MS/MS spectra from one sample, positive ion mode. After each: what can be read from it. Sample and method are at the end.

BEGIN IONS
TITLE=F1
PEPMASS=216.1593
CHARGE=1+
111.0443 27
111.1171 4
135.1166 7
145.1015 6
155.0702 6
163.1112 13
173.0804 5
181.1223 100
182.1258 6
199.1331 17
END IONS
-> Likely formula C11H18O3 ([M+NH4]+, ion C11H22NO3+). It comes off at 16.7 min.
Fragment ions: 111.0443 = C6H7O2+; 111.1171 = C8H15+; 135.1166 = C10H15+ loss of CH7NO3; 145.1015 = C11H13+ loss of H9NO3; 163.1112 = C11H15O+ loss of 2 H2O + NH3; 181.1223 = C11H17O2+ loss of H2O + NH3; 199.1331 = C11H19O3+ loss of NH3

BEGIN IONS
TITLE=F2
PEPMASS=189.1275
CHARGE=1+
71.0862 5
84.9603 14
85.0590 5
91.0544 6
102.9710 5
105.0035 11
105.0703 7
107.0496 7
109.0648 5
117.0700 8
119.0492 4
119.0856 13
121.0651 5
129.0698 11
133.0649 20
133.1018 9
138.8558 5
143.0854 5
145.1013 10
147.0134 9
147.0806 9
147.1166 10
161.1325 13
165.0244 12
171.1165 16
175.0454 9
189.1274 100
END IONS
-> The ion is C13H17O+. It comes off at 16.7 min.
Fragment ions: 71.0862 = C5H11+; 91.0544 = C7H7+ loss of C6H10O; 105.0703 = C8H9+ loss of C5H8O; 107.0496 = C7H7O+ loss of C6H10; 109.0648 = C7H9O+ loss of C6H8; 117.0700 = C9H9+ loss of C4H8O; 119.0492 = C8H7O+ loss of C5H10; 119.0856 = C9H11+ loss of C4H6O; 121.0651 = C8H9O+ loss of C5H8; 129.0698 = C10H9+ loss of C3H8O; 133.0649 = C9H9O+ loss of C4H8; 133.1018 = C10H13+ loss of C3H4O; 143.0854 = C11H11+ loss of C2H6O; 145.1013 = C11H13+ loss of C2H4O; 147.0806 = C10H11O+ loss of C3H6; 147.1166 = C11H15+ loss of C2H2O; 161.1325 = C12H17+ loss of CO; 171.1165 = C13H15+ loss of H2O; 189.1274 = C13H17O+ (precursor)

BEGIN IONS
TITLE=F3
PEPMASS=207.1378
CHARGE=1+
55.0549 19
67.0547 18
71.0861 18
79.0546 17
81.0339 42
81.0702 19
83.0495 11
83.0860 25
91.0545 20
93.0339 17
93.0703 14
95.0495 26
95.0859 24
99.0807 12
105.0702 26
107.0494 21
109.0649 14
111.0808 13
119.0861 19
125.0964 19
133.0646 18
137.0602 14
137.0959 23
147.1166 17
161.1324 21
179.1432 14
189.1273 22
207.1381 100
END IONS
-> The ion is C13H19O2+. It comes off at 16.5 min.
Fragment ions: 55.0549 = C4H7+; 67.0547 = C5H7+; 71.0861 = C5H11+; 79.0546 = C6H7+; 81.0339 = C5H5O+; 81.0702 = C6H9+; 83.0495 = C5H7O+; 83.0860 = C6H11+; 91.0545 = C7H7+; 93.0339 = C6H5O+; 93.0703 = C7H9+; 95.0495 = C6H7O+; 95.0859 = C7H11+; 99.0807 = C6H11O+; 105.0702 = C8H9+; 107.0494 = C7H7O+; 109.0649 = C7H9O+ loss of C6H10O; 111.0808 = C7H11O+ loss of C6H8O; 119.0861 = C9H11+ loss of C4H8O2; 125.0964 = C8H13O+ loss of C5H6O; 133.0646 = C9H9O+ loss of C4H10O; 137.0602 = C8H9O2+ loss of C5H10; 137.0959 = C9H13O+ loss of C4H6O; 147.1166 = C11H15+ loss of C2H4O2; 161.1324 = C12H17+ loss of CH2O2; 179.1432 = C12H19O+ loss of CO; 189.1273 = C13H17O+ loss of H2O; 207.1381 = C13H19O2+ (precursor)

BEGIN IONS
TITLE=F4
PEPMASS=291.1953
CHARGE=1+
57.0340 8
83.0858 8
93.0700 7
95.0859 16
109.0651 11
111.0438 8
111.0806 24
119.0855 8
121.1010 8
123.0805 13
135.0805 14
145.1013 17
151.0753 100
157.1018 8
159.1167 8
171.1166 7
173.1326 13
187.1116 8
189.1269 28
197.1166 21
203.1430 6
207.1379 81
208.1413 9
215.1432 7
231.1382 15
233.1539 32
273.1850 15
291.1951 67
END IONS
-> The ion is C18H27O3+. It comes off at 17.1 min.
Fragment ions: 57.0340 = C3H5O+; 83.0858 = C6H11+; 93.0700 = C7H9+; 95.0859 = C7H11+; 109.0651 = C7H9O+; 111.0438 = C6H7O2+; 111.0806 = C7H11O+; 119.0855 = C9H11+; 121.1010 = C9H13+; 123.0805 = C8H11O+; 135.0805 = C9H11O+; 145.1013 = C11H13+; 151.0753 = C9H11O2+; 157.1018 = C12H13+; 159.1167 = C12H15+; 171.1166 = C13H15+; 173.1326 = C13H17+; 187.1116 = C13H15O+; 189.1269 = C13H17O+; 203.1430 = C14H19O+ loss of C4H8O2; 207.1379 = C13H19O2+ loss of C5H8O; 215.1432 = C15H19O+ loss of C3H8O2; 231.1382 = C15H19O2+ loss of C3H8O; 233.1539 = C15H21O2+ loss of C3H6O; 273.1850 = C18H25O2+ loss of H2O; 291.1951 = C18H27O3+ (precursor)

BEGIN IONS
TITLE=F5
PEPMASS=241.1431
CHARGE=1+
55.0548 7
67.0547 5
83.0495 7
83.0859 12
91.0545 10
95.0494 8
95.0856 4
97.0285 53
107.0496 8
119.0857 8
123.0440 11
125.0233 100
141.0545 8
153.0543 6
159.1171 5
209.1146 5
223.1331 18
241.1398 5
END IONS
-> Likely formula C13H20O4 ([M+H]+, ion C13H21O4+). It comes off at 16.9 min.
Fragment ions: 55.0548 = C4H7+; 67.0547 = C5H7+; 83.0495 = C5H7O+; 83.0859 = C6H11+; 91.0545 = C7H7+; 95.0494 = C6H7O+; 95.0856 = C7H11+; 97.0285 = C5H5O2+; 107.0496 = C7H7O+; 119.0857 = C9H11+; 123.0440 = C7H7O2+; 125.0233 = C6H5O3+; 141.0545 = C7H9O3+; 153.0543 = C8H9O3+ loss of C5H12O; 159.1171 = C12H15+ loss of CH6O4; 223.1331 = C13H19O3+ loss of H2O

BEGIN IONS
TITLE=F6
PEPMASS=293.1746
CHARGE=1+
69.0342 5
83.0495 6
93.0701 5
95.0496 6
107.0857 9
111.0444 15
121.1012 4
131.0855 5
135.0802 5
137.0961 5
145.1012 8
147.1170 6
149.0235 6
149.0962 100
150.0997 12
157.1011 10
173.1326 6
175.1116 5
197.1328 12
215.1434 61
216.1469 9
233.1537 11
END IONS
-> The ion is C17H25O4+. It comes off at 17.1 min.
Fragment ions: 69.0342 = C4H5O+; 83.0495 = C5H7O+; 93.0701 = C7H9+; 95.0496 = C6H7O+; 107.0857 = C8H11+; 111.0444 = C6H7O2+; 121.1012 = C9H13+; 131.0855 = C10H11+; 135.0802 = C9H11O+; 137.0961 = C9H13O+; 145.1012 = C11H13+; 147.1170 = C11H15+; 149.0235 = C8H5O3+; 149.0962 = C10H13O+; 157.1011 = C12H13+; 173.1326 = C13H17+; 175.1116 = C12H15O+; 197.1328 = C15H17+ loss of C2H8O4; 215.1434 = C15H19O+ loss of C2H6O3; 233.1537 = C15H21O2+ loss of C2H4O2

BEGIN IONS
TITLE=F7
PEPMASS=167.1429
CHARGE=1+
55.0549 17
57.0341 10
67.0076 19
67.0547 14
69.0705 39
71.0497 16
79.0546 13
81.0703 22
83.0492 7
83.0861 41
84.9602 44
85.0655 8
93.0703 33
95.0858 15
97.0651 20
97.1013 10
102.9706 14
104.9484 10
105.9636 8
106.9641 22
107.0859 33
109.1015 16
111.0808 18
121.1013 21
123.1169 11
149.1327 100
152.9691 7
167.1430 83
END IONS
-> The ion is C11H19O+. It comes off at 17.3 min.
Fragment ions: 55.0549 = C4H7+; 57.0341 = C3H5O+; 67.0547 = C5H7+; 69.0705 = C5H9+ loss of C6H10O; 71.0497 = C4H7O+ loss of C7H12; 79.0546 = C6H7+ loss of C5H12O; 81.0703 = C6H9+ loss of C5H10O; 83.0492 = C5H7O+ loss of C6H12; 83.0861 = C6H11+ loss of C5H8O; 85.0655 = C5H9O+ loss of C6H10; 93.0703 = C7H9+ loss of C4H10O; 95.0858 = C7H11+ loss of C4H8O; 97.0651 = C6H9O+ loss of C5H10; 97.1013 = C7H13+ loss of C4H6O; 107.0859 = C8H11+ loss of C3H8O; 109.1015 = C8H13+ loss of C3H6O; 111.0808 = C7H11O+ loss of C4H8; 121.1013 = C9H13+ loss of C2H6O; 123.1169 = C9H15+ loss of C2H4O; 149.1327 = C11H17+ loss of H2O; 167.1430 = C11H19O+ (precursor)

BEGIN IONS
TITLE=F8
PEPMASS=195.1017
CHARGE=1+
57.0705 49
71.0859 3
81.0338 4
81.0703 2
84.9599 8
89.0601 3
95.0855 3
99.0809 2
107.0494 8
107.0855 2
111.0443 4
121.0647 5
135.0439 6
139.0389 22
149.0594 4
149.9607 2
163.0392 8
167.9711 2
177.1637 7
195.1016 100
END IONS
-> Likely formula C11H14O3 ([M+H]+, ion C11H15O3+). It comes off at 17.4 min.
Fragment ions: 57.0705 = C4H9+; 71.0859 = C5H11+; 81.0338 = C5H5O+; 81.0703 = C6H9+; 95.0855 = C7H11+; 99.0809 = C6H11O+ loss of C5H4O2; 107.0494 = C7H7O+ loss of C4H8O2; 107.0855 = C8H11+ loss of C3H4O3; 111.0443 = C6H7O2+ loss of C5H8O; 121.0647 = C8H9O+ loss of C3H6O2; 135.0439 = C8H7O2+ loss of C3H8O; 139.0389 = C7H7O3+ loss of C4H8; 149.0594 = C9H9O2+ loss of C2H6O; 195.1016 = C11H15O3+ (precursor)

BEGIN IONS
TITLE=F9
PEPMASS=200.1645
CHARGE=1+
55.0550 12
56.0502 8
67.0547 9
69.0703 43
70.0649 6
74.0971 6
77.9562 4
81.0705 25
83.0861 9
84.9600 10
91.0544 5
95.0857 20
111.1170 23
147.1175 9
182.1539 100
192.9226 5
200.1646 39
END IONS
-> Likely formula C11H21NO2 ([M+H]+, ion C11H22NO2+). It comes off at 17.2 min.
Candidates, with the chance of each: 11-iminoundecanoic acid, N=CCCCCCCCCCC(=O)O as [M+H]+ 25%; 11-amino-10-hydroxyundecanoic acid, NCC(O)CCCCCCCCC(=O)O as [M+H-H2O]+ 8%; not listed 67%
Fragment ions: 55.0550 = C4H7+; 56.0502 = C3H6N+; 67.0547 = C5H7+; 69.0703 = C5H9+; 70.0649 = C4H8N+; 74.0971 = C4H12N+; 81.0705 = C6H9+; 83.0861 = C6H11+; 91.0544 = C7H7+; 95.0857 = C7H11+; 111.1170 = C8H15+ loss of C3H7NO2; 147.1175 = C11H15+ loss of 2 H2O + NH3; 182.1539 = C11H20NO+ loss of H2O; 200.1646 = C11H22NO2+ (precursor)

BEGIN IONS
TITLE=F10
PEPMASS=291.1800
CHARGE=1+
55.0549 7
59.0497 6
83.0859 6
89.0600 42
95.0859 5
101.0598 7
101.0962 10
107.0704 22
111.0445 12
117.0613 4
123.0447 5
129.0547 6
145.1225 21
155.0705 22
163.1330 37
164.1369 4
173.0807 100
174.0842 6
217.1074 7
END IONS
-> Likely formula C14H26O6 ([M+H]+, ion C14H27O6+). It comes off at 16.4 min.
Candidates for C14H26O6 [M+H]+, with the chance of each: 6-[2-(2-butoxyethoxy)ethoxy]-6-oxohexanoic acid, CCCCOCCOCCOC(=O)CCCCC(=O)O 46%; not listed 54%
Fragment ions: 55.0549 = C4H7+; 59.0497 = C3H7O+; 83.0859 = C6H11+; 89.0600 = C4H9O2+; 95.0859 = C7H11+; 101.0598 = C5H9O2+; 101.0962 = C6H13O+; 107.0704 = C4H11O3+; 111.0445 = C6H7O2+; 123.0447 = C7H7O2+; 129.0547 = C6H9O3+; 145.1225 = C8H17O2+; 155.0705 = C8H11O3+; 163.1330 = C8H19O3+; 173.0807 = C8H13O4+; 217.1074 = C10H17O5+ loss of C4H10O

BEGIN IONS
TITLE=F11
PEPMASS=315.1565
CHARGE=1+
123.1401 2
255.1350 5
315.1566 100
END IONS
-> The ion is C17H24NaO4+. Another ion of the same compound would help confirm this. It comes off at 17.1 min.
Fragment ions: 255.1350 = C15H20NaO2+ loss of C2H4O2; 315.1566 = C17H24NaO4+ (precursor)

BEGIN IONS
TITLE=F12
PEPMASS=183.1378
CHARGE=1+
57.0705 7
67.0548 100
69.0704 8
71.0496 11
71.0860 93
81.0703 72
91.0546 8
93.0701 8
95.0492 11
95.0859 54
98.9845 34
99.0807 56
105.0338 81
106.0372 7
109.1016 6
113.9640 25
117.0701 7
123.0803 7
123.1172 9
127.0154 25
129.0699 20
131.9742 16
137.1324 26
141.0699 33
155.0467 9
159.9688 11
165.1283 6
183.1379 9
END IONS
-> The ion is C11H19O2+. It comes off at 17.0 min.
Fragment ions: 57.0705 = C4H9+; 67.0548 = C5H7+; 69.0704 = C5H9+; 71.0496 = C4H7O+; 71.0860 = C5H11+; 81.0703 = C6H9+; 91.0546 = C7H7+ loss of C4H12O2; 93.0701 = C7H9+ loss of C4H10O2; 95.0492 = C6H7O+ loss of C5H12O; 95.0859 = C7H11+ loss of C4H8O2; 99.0807 = C6H11O+ loss of C5H8O; 109.1016 = C8H13+ loss of C3H6O2; 117.0701 = C9H9+ loss of C2H10O2; 123.0803 = C8H11O+ loss of C3H8O; 123.1172 = C9H15+ loss of C2H4O2; 137.1324 = C10H17+ loss of CH2O2; 165.1283 = C11H17O+ loss of H2O; 183.1379 = C11H19O2+ (precursor)

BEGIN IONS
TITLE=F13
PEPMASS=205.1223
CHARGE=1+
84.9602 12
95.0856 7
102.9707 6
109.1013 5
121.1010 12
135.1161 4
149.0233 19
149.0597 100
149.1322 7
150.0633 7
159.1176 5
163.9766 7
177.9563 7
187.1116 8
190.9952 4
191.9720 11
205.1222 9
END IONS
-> The ion is C13H17O2+. It comes off at 16.4 min.
Fragment ions: 95.0856 = C7H11+; 109.1013 = C8H13+ loss of C5H4O2; 121.1010 = C9H13+ loss of C4H4O2; 135.1161 = C10H15+ loss of C3H2O2; 149.0597 = C9H9O2+ loss of C4H8; 149.1322 = C11H17+ loss of C2O2; 159.1176 = C12H15+ loss of CH2O2; 187.1116 = C13H15O+ loss of H2O; 205.1222 = C13H17O2+ (precursor)

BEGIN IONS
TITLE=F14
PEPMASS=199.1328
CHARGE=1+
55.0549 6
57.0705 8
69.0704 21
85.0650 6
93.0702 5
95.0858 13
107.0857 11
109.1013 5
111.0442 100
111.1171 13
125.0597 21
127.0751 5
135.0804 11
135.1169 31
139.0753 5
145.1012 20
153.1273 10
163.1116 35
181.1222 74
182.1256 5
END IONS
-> The ion is C11H19O3+. It comes off at 16.8 min.
Fragment ions: 55.0549 = C4H7+; 57.0705 = C4H9+; 69.0704 = C5H9+; 85.0650 = C5H9O+; 93.0702 = C7H9+; 95.0858 = C7H11+; 107.0857 = C8H11+ loss of C3H8O3; 109.1013 = C8H13+ loss of C3H6O3; 111.0442 = C6H7O2+ loss of C5H12O; 111.1171 = C8H15+ loss of C3H4O3; 125.0597 = C7H9O2+ loss of C4H10O; 127.0751 = C7H11O2+ loss of C4H8O; 135.0804 = C9H11O+ loss of C2H8O2; 135.1169 = C10H15+ loss of CH2O2 + H2O; 139.0753 = C8H11O2+ loss of C3H8O; 145.1012 = C11H13+ loss of 3 H2O; 153.1273 = C10H17O+ loss of CH2O2; 163.1116 = C11H15O+ loss of 2 H2O; 181.1222 = C11H17O2+ loss of H2O

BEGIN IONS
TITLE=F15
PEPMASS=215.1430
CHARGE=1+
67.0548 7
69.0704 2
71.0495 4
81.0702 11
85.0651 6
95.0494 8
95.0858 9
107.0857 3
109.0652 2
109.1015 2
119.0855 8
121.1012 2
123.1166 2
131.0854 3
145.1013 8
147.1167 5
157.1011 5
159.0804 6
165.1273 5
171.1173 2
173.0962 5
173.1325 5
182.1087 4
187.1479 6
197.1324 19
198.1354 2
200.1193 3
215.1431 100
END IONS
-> The ion is C15H19O+. It comes off at 17.1 min.
Fragment ions: 67.0548 = C5H7+; 69.0704 = C5H9+; 71.0495 = C4H7O+; 81.0702 = C6H9+; 85.0651 = C5H9O+; 95.0494 = C6H7O+; 95.0858 = C7H11+; 107.0857 = C8H11+; 109.0652 = C7H9O+; 109.1015 = C8H13+; 119.0855 = C9H11+ loss of C6H8O; 121.1012 = C9H13+ loss of C6H6O; 123.1166 = C9H15+ loss of C6H4O; 131.0854 = C10H11+ loss of C5H8O; 145.1013 = C11H13+ loss of C4H6O; 147.1167 = C11H15+ loss of C4H4O; 157.1011 = C12H13+ loss of C3H6O; 159.0804 = C11H11O+ loss of C4H8; 165.1273 = C11H17O+ loss of C4H2; 171.1173 = C13H15+ loss of C2H4O; 173.0962 = C12H13O+ loss of C3H6; 173.1325 = C13H17+ loss of C2H2O; 182.1087 = C14H14+•; 187.1479 = C14H19+ loss of CO; 197.1324 = C15H17+ loss of H2O; 200.1193 = C14H16O+•; 215.1431 = C15H19O+ (precursor)

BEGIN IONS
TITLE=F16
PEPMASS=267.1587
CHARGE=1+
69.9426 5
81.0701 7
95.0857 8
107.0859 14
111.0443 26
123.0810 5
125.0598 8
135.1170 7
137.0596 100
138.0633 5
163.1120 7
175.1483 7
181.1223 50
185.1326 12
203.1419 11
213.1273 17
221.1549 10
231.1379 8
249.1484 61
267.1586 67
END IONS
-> The ion is C15H23O4+. It comes off at 16.7 min.
Fragment ions: 81.0701 = C6H9+; 95.0857 = C7H11+; 107.0859 = C8H11+; 111.0443 = C6H7O2+; 123.0810 = C8H11O+; 125.0598 = C7H9O2+; 135.1170 = C10H15+; 137.0596 = C8H9O2+; 163.1120 = C11H15O+; 175.1483 = C13H19+ loss of C2H4O4; 181.1223 = C11H17O2+ loss of C4H6O2; 185.1326 = C14H17+ loss of CH6O4; 213.1273 = C15H17O+ loss of 3 H2O; 221.1549 = C14H21O2+ loss of CH2O2; 231.1379 = C15H19O2+ loss of 2 H2O; 249.1484 = C15H21O3+ loss of H2O; 267.1586 = C15H23O4+ (precursor)

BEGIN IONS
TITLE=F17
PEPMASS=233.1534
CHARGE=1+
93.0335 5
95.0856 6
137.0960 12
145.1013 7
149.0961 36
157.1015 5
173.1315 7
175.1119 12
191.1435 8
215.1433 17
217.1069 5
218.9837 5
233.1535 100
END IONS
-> The ion is C15H21O2+. It comes off at 17.2 min.
Fragment ions: 93.0335 = C6H5O+; 95.0856 = C7H11+; 137.0960 = C9H13O+ loss of C6H8O; 145.1013 = C11H13+ loss of C4H8O2; 149.0961 = C10H13O+ loss of C5H8O; 157.1015 = C12H13+ loss of C3H8O2; 175.1119 = C12H15O+ loss of C3H6O; 191.1435 = C13H19O+ loss of C2H2O; 215.1433 = C15H19O+ loss of H2O; 233.1535 = C15H21O2+ (precursor)

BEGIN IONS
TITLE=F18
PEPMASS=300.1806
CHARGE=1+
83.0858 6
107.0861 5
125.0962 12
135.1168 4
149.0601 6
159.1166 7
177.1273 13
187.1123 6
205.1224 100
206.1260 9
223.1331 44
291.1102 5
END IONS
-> The ion is C15H26NO5+. It comes off at 17.1 min.
Fragment ions: 83.0858 = C6H11+; 107.0861 = C8H11+; 125.0962 = C8H13O+; 135.1168 = C10H15+; 149.0601 = C9H9O2+; 159.1166 = C12H15+; 177.1273 = C12H17O+; 187.1123 = C13H15O+; 205.1224 = C13H17O2+ loss of C2H9NO3; 223.1331 = C13H19O3+ loss of C2H7NO2

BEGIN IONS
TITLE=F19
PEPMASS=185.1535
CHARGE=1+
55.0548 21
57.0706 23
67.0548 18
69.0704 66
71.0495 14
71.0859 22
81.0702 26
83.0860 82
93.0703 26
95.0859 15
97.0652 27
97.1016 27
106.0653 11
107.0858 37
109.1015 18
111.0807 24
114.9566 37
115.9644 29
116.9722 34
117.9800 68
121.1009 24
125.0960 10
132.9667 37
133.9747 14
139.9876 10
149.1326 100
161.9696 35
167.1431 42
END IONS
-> Likely formula C11H20O2 ([M+H]+, ion C11H21O2+). It comes off at 17.3 min.
Fragment ions: 55.0548 = C4H7+; 57.0706 = C4H9+; 67.0548 = C5H7+; 69.0704 = C5H9+; 71.0495 = C4H7O+; 71.0859 = C5H11+; 81.0702 = C6H9+; 83.0860 = C6H11+; 93.0703 = C7H9+ loss of C4H12O2; 95.0859 = C7H11+ loss of C4H10O2; 97.0652 = C6H9O+ loss of C5H12O; 97.1016 = C7H13+ loss of C4H8O2; 107.0858 = C8H11+ loss of C3H10O2; 109.1015 = C8H13+ loss of C3H8O2; 111.0807 = C7H11O+ loss of C4H10O; 121.1009 = C9H13+ loss of C2H8O2; 125.0960 = C8H13O+ loss of C3H8O; 149.1326 = C11H17+ loss of 2 H2O; 167.1431 = C11H19O+ loss of H2O

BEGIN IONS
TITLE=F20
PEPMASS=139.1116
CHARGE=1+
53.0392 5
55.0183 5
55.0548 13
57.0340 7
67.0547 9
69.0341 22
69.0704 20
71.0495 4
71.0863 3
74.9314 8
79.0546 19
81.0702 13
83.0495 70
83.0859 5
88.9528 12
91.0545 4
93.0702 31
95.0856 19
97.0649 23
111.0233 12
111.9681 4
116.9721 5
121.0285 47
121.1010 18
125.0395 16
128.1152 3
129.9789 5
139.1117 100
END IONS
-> The ion is C9H15O+. It comes off at 16.4 min.
Fragment ions: 53.0392 = C4H5+ loss of C5H10O; 55.0183 = C3H3O+ loss of C6H12; 55.0548 = C4H7+ loss of C5H8O; 57.0340 = C3H5O+ loss of C6H10; 67.0547 = C5H7+ loss of C4H8O; 69.0341 = C4H5O+ loss of C5H10; 69.0704 = C5H9+ loss of C4H6O; 71.0495 = C4H7O+ loss of C5H8; 71.0863 = C5H11+ loss of C4H4O; 79.0546 = C6H7+ loss of C3H8O; 81.0702 = C6H9+ loss of C3H6O; 83.0495 = C5H7O+ loss of C4H8; 83.0859 = C6H11+ loss of C3H4O; 91.0545 = C7H7+ loss of C2H8O; 93.0702 = C7H9+ loss of C2H6O; 95.0856 = C7H11+ loss of C2H4O; 97.0649 = C6H9O+ loss of C3H6; 121.1010 = C9H13+ loss of H2O; 139.1117 = C9H15O+ (precursor)

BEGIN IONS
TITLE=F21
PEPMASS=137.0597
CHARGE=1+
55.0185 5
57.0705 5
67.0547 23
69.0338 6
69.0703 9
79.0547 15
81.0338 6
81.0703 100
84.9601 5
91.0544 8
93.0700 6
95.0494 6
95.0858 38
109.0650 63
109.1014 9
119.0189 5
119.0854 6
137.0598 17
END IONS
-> The ion is C8H9O2+. It comes off at 17.2 min.
Fragment ions: 55.0185 = C3H3O+ loss of C5H6O; 67.0547 = C5H7+ loss of C3H2O2; 69.0338 = C4H5O+ loss of C4H4O; 79.0547 = C6H7+ loss of C2H2O2; 81.0338 = C5H5O+ loss of C3H4O; 81.0703 = C6H9+ loss of C2O2; 91.0544 = C7H7+ loss of CH2O2; 93.0700 = C7H9+ loss of CO2; 95.0494 = C6H7O+ loss of C2H2O; 109.0650 = C7H9O+ loss of CO; 137.0598 = C8H9O2+ (precursor)

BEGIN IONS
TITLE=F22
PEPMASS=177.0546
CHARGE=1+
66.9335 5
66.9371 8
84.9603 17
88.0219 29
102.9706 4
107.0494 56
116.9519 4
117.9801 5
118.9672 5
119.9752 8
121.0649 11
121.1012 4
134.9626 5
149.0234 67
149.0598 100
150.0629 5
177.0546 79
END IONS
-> The ion is C10H9O3+. It comes off at 17.4 min.
Fragment ions: 107.0494 = C7H7O+ loss of C3H2O2; 121.0649 = C8H9O+ loss of C2O2; 149.0234 = C8H5O3+ loss of C2H4; 149.0598 = C9H9O2+ loss of CO; 177.0546 = C10H9O3+ (precursor)

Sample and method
Organism: Pavona decussata
MS platform: ThermoTM Q-ExactiveTM mass spectrometer
Preparation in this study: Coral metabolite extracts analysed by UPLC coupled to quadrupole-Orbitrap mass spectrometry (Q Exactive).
Study design: Thermal stress bleaching of the coral Pavona decussata was modelled by heating aquarium water from 26 C to 35 C. Metabolite extracts were compared between groups by LC-MS.
Material: coral
Project: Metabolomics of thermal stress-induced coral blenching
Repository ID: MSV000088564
